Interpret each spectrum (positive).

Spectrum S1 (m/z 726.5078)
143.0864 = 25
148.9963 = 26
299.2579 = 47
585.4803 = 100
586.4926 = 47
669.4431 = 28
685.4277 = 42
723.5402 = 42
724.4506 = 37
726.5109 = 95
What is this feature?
Fragments are those of a phosphatidylethanolamine. Mass fits PE 35:4, C40H72NO8P, as [M+H]+. Retention time: 12.5 min.
Peak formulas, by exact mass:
m/z 143.0864 C11H11+
m/z 299.2579 C18H35O3+
m/z 586.4926 C34H69NO4P+
m/z 669.4431 C37H66O8P+
m/z 726.5109 C40H73NO8P+ (precursor)

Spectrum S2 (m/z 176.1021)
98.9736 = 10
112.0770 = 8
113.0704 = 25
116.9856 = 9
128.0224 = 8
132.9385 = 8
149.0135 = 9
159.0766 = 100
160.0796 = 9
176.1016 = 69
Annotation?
Ion C6H14N3O3+, likely [M+H]+ of C6H13N3O3; structure open. Likely class: Carboxylic acids and derivatives. Confidence 0.99. Retention time: 0.3 min.
Peak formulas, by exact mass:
m/z 113.0704 C5H9N2O+
m/z 159.0766 C6H11N2O3+
m/z 176.1016 C6H14N3O3+ (precursor)
Structure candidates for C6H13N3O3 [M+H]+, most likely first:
Citrulline, NC(=O)NCCCC(N)C(=O)O (0.26)
other (0.74)

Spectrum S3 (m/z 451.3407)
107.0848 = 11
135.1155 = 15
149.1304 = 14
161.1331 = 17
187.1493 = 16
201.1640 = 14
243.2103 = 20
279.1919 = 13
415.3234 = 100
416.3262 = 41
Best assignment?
The ion is C27H47O5+. Likely class: Steroids and steroid derivatives. Confidence 0.96. Retention time: 6.7 min.
Peak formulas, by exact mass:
m/z 107.0848 C8H11+
m/z 135.1155 C10H15+
m/z 161.1331 C12H17+
m/z 187.1493 C14H19+
m/z 201.1640 C15H21+
m/z 243.2103 C18H27+
m/z 415.3234 C27H43O3+

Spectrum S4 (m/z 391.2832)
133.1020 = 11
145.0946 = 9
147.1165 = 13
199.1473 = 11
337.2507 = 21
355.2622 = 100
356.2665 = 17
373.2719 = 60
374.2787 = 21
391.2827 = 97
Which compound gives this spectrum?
C24H38O4, [M+H]+: 3a,7k-chenodeoxy-cholic-acid or an isomer (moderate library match). CC(CCC(=O)O)C1CCC2C3C(=O)CC4CC(O)CCC4(C)C3CCC12C. Retention time: 5.3 min.
Peak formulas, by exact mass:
m/z 199.1473 C15H19+
m/z 337.2507 C24H33O+
m/z 355.2622 C24H35O2+
m/z 373.2719 C24H37O3+
m/z 391.2827 C24H39O4+ (precursor)

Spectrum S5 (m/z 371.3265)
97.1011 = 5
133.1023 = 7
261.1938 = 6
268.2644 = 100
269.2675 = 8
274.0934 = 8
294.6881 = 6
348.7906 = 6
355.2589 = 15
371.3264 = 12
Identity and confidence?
The ion is C21H43N2O3+. Confidence 0.93. Retention time: 6.6 min.
Peak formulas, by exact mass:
m/z 97.1011 C7H13+
m/z 133.1023 C10H13+
m/z 268.2644 C17H34NO+
m/z 371.3264 C21H43N2O3+ (precursor)

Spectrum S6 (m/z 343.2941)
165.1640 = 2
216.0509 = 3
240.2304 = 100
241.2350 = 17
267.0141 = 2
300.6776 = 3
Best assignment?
The ion is C19H39N2O3+. Likely class: Carboxylic acids and derivatives. Confidence 1.00. Retention time: 5.6 min.
Peak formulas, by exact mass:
m/z 240.2304 C15H30NO+

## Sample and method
Source: Mus musculus
MS platform: maXis
Preparation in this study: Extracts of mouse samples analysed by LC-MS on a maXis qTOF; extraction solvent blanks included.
Genotype: wild type
Model: MUP-uPA
Study: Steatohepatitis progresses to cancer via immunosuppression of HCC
